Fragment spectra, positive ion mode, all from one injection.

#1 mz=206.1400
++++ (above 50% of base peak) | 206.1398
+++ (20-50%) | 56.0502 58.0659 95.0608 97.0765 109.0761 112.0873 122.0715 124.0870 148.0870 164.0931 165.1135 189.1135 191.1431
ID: The ion is C10H16N5+. (p = 0.97). RT = 12.0 min.
Peak formulas, by exact mass: 56.0502 C3H6N+; 58.0659 C3H8N+; 95.0608 C5H7N2+; 97.0765 C5H9N2+; 109.0761 C6H9N2+ (loss of C4H7N3); 112.0873 C5H10N3+ (loss of C5H6N2); 122.0715 C6H8N3+ (loss of C4H8N2); 124.0870 C6H10N3+ (loss of C4H6N2); 148.0870 C8H10N3+ (loss of C2H6N2); 164.0931 C7H10N5+ (loss of C3H6); 165.1135 C8H13N4+ (loss of C2H3N); 189.1135 C10H13N4+ (loss of NH3); 206.1398 C10H16N5+ precursor

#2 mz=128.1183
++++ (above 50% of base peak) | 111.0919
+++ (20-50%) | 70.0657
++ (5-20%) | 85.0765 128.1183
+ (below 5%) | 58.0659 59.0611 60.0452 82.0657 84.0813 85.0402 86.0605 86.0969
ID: The ion is C6H14N3+. (p = 1.00). RT = 12.0 min.
Chance of each structure for C6H13N3 [M+H]+: (2-methyl-1,4,5,6-tetrahydropyrimidin-6-yl)methanamine, CC1=NCCC(CN)N1: 12%; 3-(3-aminopropylamino)propanenitrile, N#CCCNCCCN: 6%; not listed: 82%
Peak formulas, by exact mass: 70.0657 C4H8N+ (loss of C2H6N2); 85.0765 C4H9N2+ (loss of C2H5N); 111.0919 C6H11N2+ (loss of NH3); 128.1183 C6H14N3+ precursor

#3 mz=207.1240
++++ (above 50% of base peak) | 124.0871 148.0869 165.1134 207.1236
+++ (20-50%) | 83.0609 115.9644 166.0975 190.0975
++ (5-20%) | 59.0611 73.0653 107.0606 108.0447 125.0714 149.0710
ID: The ion is C10H15N4O+. (p = 1.00). RT = 12.1 min.
Peak formulas, by exact mass: 59.0611 C2H7N2+; 73.0653 C4H9O+; 83.0609 C4H7N2+; 107.0606 C6H7N2+; 108.0447 C6H6NO+ (loss of C4H9N3); 124.0871 C6H10N3+ (loss of C4H5NO); 125.0714 C6H9N2O+ (loss of C4H6N2); 148.0869 C8H10N3+ (loss of C2H5NO); 149.0710 C8H9N2O+ (loss of C2H6N2); 165.1134 C8H13N4+ (loss of C2H2O); 166.0975 C8H12N3O+ (loss of C2H3N); 190.0975 C10H12N3O+ (loss of NH3); 207.1236 C10H15N4O+ precursor

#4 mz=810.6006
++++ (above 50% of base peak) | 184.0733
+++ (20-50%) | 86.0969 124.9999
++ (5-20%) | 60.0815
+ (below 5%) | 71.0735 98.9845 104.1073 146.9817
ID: Ion C46H85NO8P+, likely [M+H]+ of C46H84NO8P; structure open. (p = 0.94). RT = 12.1 min.
Peak formulas, by exact mass: 60.0815 C3H10N+; 86.0969 C5H12N+; 124.9999 C2H6O4P+; 184.0733 C5H15NO4P+

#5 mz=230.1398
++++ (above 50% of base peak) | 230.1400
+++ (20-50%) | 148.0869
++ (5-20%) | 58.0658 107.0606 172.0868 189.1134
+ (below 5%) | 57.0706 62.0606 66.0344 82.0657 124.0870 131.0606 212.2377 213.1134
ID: The ion is C12H16N5+. Likely class: Diazines. (p = 1.00). RT = 12.1 min.
Peak formulas, by exact mass: 57.0706 C4H9+; 58.0658 C3H8N+; 66.0344 C4H4N+; 82.0657 C5H8N+; 107.0606 C6H7N2+; 124.0870 C6H10N3+; 131.0606 C8H7N2+ (loss of C4H9N3); 148.0869 C8H10N3+ (loss of C4H6N2); 172.0868 C10H10N3+ (loss of C2H6N2); 189.1134 C10H13N4+ (loss of C2H3N); 213.1134 C12H13N4+ (loss of NH3); 230.1400 C12H16N5+ precursor

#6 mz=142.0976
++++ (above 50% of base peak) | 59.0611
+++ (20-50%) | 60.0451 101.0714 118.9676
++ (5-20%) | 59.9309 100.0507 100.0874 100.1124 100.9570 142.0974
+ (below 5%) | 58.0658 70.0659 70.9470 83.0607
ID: The ion is C6H12N3O+. (p = 0.99). RT = 12.1 min.
Peak formulas, by exact mass: 59.0611 C2H7N2+ (loss of C4H5NO); 60.0451 C2H6NO+ (loss of C4H6N2); 100.0507 C3H6N3O+ (loss of C3H6); 100.0874 C4H10N3+ (loss of C2H2O); 101.0714 C4H9N2O+ (loss of C2H3N); 142.0974 C6H12N3O+ precursor

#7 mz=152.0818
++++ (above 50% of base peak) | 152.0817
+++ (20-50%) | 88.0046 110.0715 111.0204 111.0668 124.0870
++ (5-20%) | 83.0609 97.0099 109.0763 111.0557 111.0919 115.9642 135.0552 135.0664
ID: The ion is C7H10N3O+. (p = 0.98). RT = 12.1 min.
Peak formulas, by exact mass: 83.0609 C4H7N2+ (loss of C3H3NO); 109.0763 C6H9N2+ (loss of HNCO); 110.0715 C5H8N3+ (loss of C2H2O); 111.0557 C5H7N2O+ (loss of C2H3N); 124.0870 C6H10N3+ (loss of CO); 135.0552 C7H7N2O+ (loss of NH3); 152.0817 C7H10N3O+ precursor

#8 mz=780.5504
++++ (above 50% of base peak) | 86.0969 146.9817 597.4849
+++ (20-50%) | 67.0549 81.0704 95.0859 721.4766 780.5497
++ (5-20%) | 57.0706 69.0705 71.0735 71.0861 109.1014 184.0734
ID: Ion C42H80NNaO8P+, likely [M+Na]+ of C42H80NO8P; structure open. (p = 0.90). RT = 12.1 min.
Peak formulas, by exact mass: 57.0706 C4H9+; 67.0549 C5H7+; 69.0705 C5H9+; 71.0861 C5H11+; 81.0704 C6H9+; 86.0969 C5H12N+; 95.0859 C7H11+; 109.1014 C8H13+; 146.9817 C2H5NaO4P+; 780.5497 C42H80NNaO8P+ precursor

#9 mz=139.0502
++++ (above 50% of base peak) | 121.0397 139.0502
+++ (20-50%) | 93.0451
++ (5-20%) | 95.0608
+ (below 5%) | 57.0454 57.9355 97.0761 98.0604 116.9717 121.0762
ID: C6H6N2O2, seen as [M+H]+. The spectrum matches Urocanic acid, O=C(O)C=Cc1c[nH]cn1 (MSI level 2). RT = 12.1 min.
Peak formulas, by exact mass: 93.0451 C5H5N2+ (loss of CH2O2); 95.0608 C5H7N2+ (loss of CO2); 121.0397 C6H5N2O+ (loss of H2O); 139.0502 C6H7N2O2+ precursor

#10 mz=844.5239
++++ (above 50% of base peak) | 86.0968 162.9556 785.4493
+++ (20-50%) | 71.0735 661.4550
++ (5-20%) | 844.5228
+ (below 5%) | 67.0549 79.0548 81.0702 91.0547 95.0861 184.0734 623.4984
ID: No annotation. RT = 12.1 min

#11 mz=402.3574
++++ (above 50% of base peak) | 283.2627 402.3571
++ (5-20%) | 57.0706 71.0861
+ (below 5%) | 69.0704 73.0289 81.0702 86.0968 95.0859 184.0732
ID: The ion is C23H48NO4+. (p = 0.99). RT = 12.1 min.
Peak formulas, by exact mass: 57.0706 C4H9+; 71.0861 C5H11+; 283.2627 C18H35O2+; 402.3571 C23H48NO4+ precursor

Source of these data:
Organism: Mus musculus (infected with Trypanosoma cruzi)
Instrument: Q Exactive
Sample metadata: treatment: benznidazole; extract: methanol (100%); health: acute Chagas disease; material: blood plasma; latitude and longitude as deposited: 35.19 N, 97.44 W; method: polar C18, positive mode, Q Exactive
Title: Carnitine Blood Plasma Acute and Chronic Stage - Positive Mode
